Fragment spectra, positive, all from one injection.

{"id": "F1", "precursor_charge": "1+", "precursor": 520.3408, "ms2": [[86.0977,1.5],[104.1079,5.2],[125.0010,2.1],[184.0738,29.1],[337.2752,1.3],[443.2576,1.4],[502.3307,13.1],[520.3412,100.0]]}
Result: Fragments are those of a lysophosphatidylcholine. Mass fits LPC 18:2, C26H50NO7P, as [M+H]+. Observed at 77 s.
Peaks:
- 104.1079 = C5H14NO+
- 125.0010 = C2H6O4P+
- 184.0738 = C5H15NO4P+
- 337.2752 = C21H37O3+ (loss of C5H14NO4P)
- 443.2576 = C23H40O6P+ (loss of C3H11NO)
- 502.3307 = C26H49NO6P+ (loss of H2O)
- 520.3412 = precursor

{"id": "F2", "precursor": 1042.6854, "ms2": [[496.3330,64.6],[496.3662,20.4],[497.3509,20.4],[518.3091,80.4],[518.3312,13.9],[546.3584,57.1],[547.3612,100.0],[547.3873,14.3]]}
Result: No annotation. Observed at 94 s.

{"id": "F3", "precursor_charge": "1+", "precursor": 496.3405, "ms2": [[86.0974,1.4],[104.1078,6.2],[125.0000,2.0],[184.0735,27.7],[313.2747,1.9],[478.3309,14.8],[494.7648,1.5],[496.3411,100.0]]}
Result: lysophosphatidylcholine; LPC 16:0; C24H50NO7P; [M+H]+. Observed at 102 s.
Peaks:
- 86.0974 = C5H12N+
- 104.1078 = C5H14NO+
- 125.0000 = C2H6O4P+
- 184.0735 = C5H15NO4P+
- 313.2747 = C19H37O3+ (loss of C5H14NO4P)
- 478.3309 = C24H49NO6P+ (loss of H2O)
- 496.3411 = precursor

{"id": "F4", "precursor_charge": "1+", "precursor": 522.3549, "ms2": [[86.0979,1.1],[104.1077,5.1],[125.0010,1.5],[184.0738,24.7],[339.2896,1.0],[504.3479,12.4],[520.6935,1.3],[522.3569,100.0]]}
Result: Fragments are those of a lysophosphatidylcholine. Mass fits LPC 18:1, C26H52NO7P, as [M+H]+. Observed at 108 s.
Peaks:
- 104.1077 = C5H14NO+
- 125.0010 = C2H6O4P+
- 184.0738 = C5H15NO4P+
- 339.2896 = C21H39O3+ (loss of C5H14NO4P)
- 504.3479 = C26H51NO6P+ (loss of H2O)
- 522.3569 = precursor

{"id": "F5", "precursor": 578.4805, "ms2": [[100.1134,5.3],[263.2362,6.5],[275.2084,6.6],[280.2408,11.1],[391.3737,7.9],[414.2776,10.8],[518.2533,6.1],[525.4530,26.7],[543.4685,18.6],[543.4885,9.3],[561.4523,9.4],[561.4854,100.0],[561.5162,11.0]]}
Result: Unknown. Observed at 252 s.

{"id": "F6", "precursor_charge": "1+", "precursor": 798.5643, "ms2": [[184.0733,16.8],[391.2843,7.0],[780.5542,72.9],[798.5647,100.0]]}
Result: Ion C44H81NO9P+, likely [M+H]+ of C44H80NO9P; structure open. Class: Glycerophospholipids. (p = 0.91). Observed at 294 s.
Peaks:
- 184.0733 = C5H15NO4P+
- 391.2843 = C24H39O4+
- 780.5542 = C44H79NO8P+ (loss of H2O)
- 798.5647 = precursor

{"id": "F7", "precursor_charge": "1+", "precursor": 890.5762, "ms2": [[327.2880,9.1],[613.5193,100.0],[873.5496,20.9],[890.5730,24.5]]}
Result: Ion C46H85NO13P+, likely [M+NH4]+ of C46H81O13P; structure open. Class: Glycerophospholipids. (p = 0.99). Observed at 330 s.
Peaks:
- 327.2880 = C20H39O3+
- 613.5193 = C40H69O4+
- 873.5496 = C46H82O13P+ (loss of NH3)
- 890.5730 = precursor

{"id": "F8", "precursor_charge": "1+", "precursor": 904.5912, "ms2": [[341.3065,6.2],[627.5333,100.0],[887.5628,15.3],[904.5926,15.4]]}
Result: Ion C47H87NO13P+, likely [M+NH4]+ of C47H83O13P; structure open. (p = 0.99). Observed at 345 s.
Peaks:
- 341.3065 = C21H41O3+
- 627.5333 = C41H71O4+
- 887.5628 = C47H84O13P+ (loss of NH3)
- 904.5926 = precursor

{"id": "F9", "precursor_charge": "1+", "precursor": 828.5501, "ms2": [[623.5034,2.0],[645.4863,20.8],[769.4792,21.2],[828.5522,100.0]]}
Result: Ion C46H80NNaO8P+, likely [M+Na]+ of C46H80NO8P; structure open. Class: Glycerophospholipids. (p = 0.92). Observed at 366 s.
Peaks:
- 769.4792 = C43H71NaO8P+ (loss of C3H9N)
- 828.5522 = precursor

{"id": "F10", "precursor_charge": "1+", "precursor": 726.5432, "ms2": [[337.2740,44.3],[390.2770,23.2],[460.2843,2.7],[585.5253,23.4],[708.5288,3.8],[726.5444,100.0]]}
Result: Lipid PE O-36:4 (C41H76NO7P, [M+H]+); chains and positions are not fixed. (p = 0.99). Observed at 407 s.
Peaks:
- 337.2740 = C21H37O3+
- 390.2770 = C20H41NO4P+
- 460.2843 = C23H43NO6P+
- 585.5253 = C39H69O3+ (loss of C2H8NO4P)
- 726.5444 = precursor

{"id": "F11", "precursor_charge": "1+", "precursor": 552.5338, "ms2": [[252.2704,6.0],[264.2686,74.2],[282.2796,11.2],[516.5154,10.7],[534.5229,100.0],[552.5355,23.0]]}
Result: Head-group and chain ions give ceramide: Cer 18:1;O2/17:0, C35H69NO3, [M+H]+. Observed at 423 s.
Peaks:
- 252.2704 = C17H34N+
- 264.2686 = C18H34N+
- 282.2796 = C18H36NO+
- 516.5154 = C35H66NO+ (loss of 2 H2O)
- 534.5229 = C35H68NO2+ (loss of H2O)
- 552.5355 = precursor

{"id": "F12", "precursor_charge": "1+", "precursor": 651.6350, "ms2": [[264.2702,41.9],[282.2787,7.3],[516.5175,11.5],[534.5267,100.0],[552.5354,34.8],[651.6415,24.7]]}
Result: Lipid Cer 41:2;O2 (C41H79NO3, [M+NH4]+); chains and positions are not fixed. (p = 0.91). Observed at 423 s.
Peaks:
- 264.2702 = C18H34N+
- 282.2787 = C18H36NO+
- 534.5267 = C35H68NO2+ (loss of C6H15NO)
- 552.5354 = C35H70NO3+ (loss of C6H13N)
- 651.6415 = precursor

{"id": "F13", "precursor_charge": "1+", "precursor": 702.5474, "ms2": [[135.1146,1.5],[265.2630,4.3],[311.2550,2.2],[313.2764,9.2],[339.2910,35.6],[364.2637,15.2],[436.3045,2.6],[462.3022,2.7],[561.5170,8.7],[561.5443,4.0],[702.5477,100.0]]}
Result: Ion C39H77NO7P+, likely [M+H]+ of C39H76NO7P; structure open. Class: Glycerophospholipids. (p = 0.97). Observed at 430 s.
Peaks:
- 313.2764 = C22H35N+•
- 339.2910 = C21H39O3+
- 702.5477 = precursor

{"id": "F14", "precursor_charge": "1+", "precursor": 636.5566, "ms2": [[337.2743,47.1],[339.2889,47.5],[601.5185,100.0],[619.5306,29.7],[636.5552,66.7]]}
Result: Head-group and chain ions give diacylglycerol: DG 18:1_18:2, C39H70O5, [M+NH4]+. Double-bond positions are not determined. Observed at 456 s.
Peaks:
- 337.2743 = C21H37O3+
- 339.2889 = C21H39O3+
- 601.5185 = C39H69O4+ (loss of H2O + NH3)
- 619.5306 = C39H71O5+ (loss of NH3)
- 636.5552 = precursor

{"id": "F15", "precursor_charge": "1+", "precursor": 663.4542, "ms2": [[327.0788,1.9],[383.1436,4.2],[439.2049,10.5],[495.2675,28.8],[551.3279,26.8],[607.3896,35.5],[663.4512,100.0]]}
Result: Tris(2,4-di-tert-butylphenyl)phosphate, C42H63O4P, [M+H]+, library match (level 2). SMILES CC(C)(C)c1ccc(OP(=O)(Oc2ccc(C(C)(C)C)cc2C(C)(C)C)Oc2ccc(C(C)(C)C)cc2C(C)(C)C)c(C(C)(C)C)c1. Observed at 457 s.
Peaks:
- 383.1436 = C22H24O4P+
- 439.2049 = C26H32O4P+
- 495.2675 = C30H40O4P+ (loss of C12H24)
- 551.3279 = C34H48O4P+ (loss of C8H16)
- 607.3896 = C38H56O4P+ (loss of C4H8)
- 663.4512 = precursor

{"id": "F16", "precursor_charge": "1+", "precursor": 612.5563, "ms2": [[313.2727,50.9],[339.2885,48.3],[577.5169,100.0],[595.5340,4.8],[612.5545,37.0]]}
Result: Level 3: DG 16:0_18:1 | C37H70O5 | [M+NH4]+. Chain lengths come from the fragments; sn-positions and double-bond positions are open. Observed at 475 s.
Peaks:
- 313.2727 = C19H37O3+
- 339.2885 = C21H39O3+
- 577.5169 = C37H69O4+ (loss of H2O + NH3)
- 595.5340 = C37H71O5+ (loss of NH3)
- 612.5545 = precursor

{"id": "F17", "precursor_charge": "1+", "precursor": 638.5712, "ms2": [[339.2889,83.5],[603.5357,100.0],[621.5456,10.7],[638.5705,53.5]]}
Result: diacylglycerol; DG 18:1_18:1; C39H72O5; [M+NH4]+. Observed at 479 s.
Peaks:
- 339.2889 = C21H39O3+
- 603.5357 = C39H71O4+ (loss of H2O + NH3)
- 621.5456 = C39H73O5+ (loss of NH3)
- 638.5705 = precursor

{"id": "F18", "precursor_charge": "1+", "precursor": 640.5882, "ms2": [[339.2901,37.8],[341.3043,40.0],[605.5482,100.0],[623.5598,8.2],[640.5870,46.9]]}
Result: diacylglycerol; DG 18:0_18:1; C39H74O5; [M+NH4]+. Chain lengths come from the fragments; sn-positions and double-bond positions are open. Observed at 505 s.
Peaks:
- 339.2901 = C21H39O3+
- 341.3043 = C21H41O3+
- 605.5482 = C39H73O4+ (loss of H2O + NH3)
- 623.5598 = C39H75O5+ (loss of NH3)
- 640.5870 = precursor

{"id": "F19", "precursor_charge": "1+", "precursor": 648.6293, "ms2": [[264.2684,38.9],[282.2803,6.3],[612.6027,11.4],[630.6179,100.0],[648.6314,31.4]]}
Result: [M+H]+ of Cer 18:1;O2/24:1, C42H81NO3 (rule-based lipid annotation). Observed at 505 s.
Peaks:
- 264.2684 = C18H34N+
- 282.2803 = C18H36NO+
- 630.6179 = C42H80NO2+ (loss of H2O)
- 648.6314 = precursor

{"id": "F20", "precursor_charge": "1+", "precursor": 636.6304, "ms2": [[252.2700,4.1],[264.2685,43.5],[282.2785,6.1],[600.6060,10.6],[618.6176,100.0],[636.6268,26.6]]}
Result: Head-group and chain ions give ceramide: Cer 18:1;O2/23:0, C41H81NO3, [M+H]+. Observed at 517 s.
Peaks:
- 252.2700 = C17H34N+
- 264.2685 = C18H34N+
- 282.2785 = C18H36NO+
- 600.6060 = C41H78NO+ (loss of 2 H2O)
- 618.6176 = C41H80NO2+ (loss of H2O)
- 636.6268 = precursor

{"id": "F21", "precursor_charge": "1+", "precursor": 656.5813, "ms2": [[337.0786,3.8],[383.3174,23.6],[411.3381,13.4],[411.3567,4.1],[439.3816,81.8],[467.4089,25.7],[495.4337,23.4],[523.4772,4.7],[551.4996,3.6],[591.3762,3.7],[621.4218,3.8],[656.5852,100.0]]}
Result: Level 3: TG 36:0 | C39H74O6 | [M+NH4]+. Observed at 522 s.
Peaks:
- 383.3174 = C23H43O4+
- 439.3816 = C27H51O4+
- 467.4089 = C29H55O4+ (loss of C10H23NO2)
- 656.5852 = precursor

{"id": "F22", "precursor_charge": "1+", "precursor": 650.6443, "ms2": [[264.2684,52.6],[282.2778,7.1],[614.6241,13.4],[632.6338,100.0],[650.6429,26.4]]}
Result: [M+H]+ of Cer 18:1;O2/24:0, C42H83NO3 (rule-based lipid annotation). Observed at 533 s.
Peaks:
- 264.2684 = C18H34N+
- 614.6241 = C42H80NO+ (loss of 2 H2O)
- 632.6338 = C42H82NO2+ (loss of H2O)
- 650.6429 = precursor

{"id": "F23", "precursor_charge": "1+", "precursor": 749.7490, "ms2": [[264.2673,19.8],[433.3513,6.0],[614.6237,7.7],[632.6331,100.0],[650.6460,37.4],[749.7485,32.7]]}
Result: Lipid Cer 48:2;O2 (C48H93NO3, [M+NH4]+); chains and positions are not fixed. (p = 0.91). Observed at 534 s.
Peaks:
- 632.6331 = C42H82NO2+ (loss of C6H15NO)
- 650.6460 = C42H84NO3+ (loss of C6H13N)
- 749.7485 = precursor

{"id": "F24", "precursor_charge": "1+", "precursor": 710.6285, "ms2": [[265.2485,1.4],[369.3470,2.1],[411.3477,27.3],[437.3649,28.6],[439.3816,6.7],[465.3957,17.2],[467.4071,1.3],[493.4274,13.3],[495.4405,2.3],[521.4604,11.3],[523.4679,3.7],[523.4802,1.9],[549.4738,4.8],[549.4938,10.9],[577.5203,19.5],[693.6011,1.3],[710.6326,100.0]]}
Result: [M+NH4]+ of TG 40:1, C43H80O6 (rule-based lipid annotation). Sum composition; the individual chains are not resolved. Observed at 551 s.
Peaks:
- 411.3477 = C25H47O4+
- 437.3649 = C27H49O4+
- 439.3816 = C27H51O4+
- 465.3957 = C29H53O4+
- 493.4274 = C31H57O4+
- 495.4405 = C31H59O4+
- 521.4604 = C33H61O4+ (loss of C10H23NO2)
- 549.4738 = C34H63NO4+•
- 577.5203 = C37H69O4+ (loss of C6H15NO2)
- 693.6011 = C43H81O6+ (loss of NH3)
- 710.6326 = precursor

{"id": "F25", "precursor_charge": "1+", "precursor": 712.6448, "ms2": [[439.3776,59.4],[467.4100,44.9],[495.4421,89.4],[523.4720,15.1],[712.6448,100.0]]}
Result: Level 3: TG 40:0 | C43H82O6 | [M+NH4]+. Observed at 566 s.
Peaks:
- 439.3776 = C27H51O4+
- 467.4100 = C29H55O4+
- 495.4421 = C31H59O4+
- 523.4720 = C33H63O4+ (loss of C10H23NO2)
- 712.6448 = precursor

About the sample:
Method: positive mode
Run type: pooled QC
Data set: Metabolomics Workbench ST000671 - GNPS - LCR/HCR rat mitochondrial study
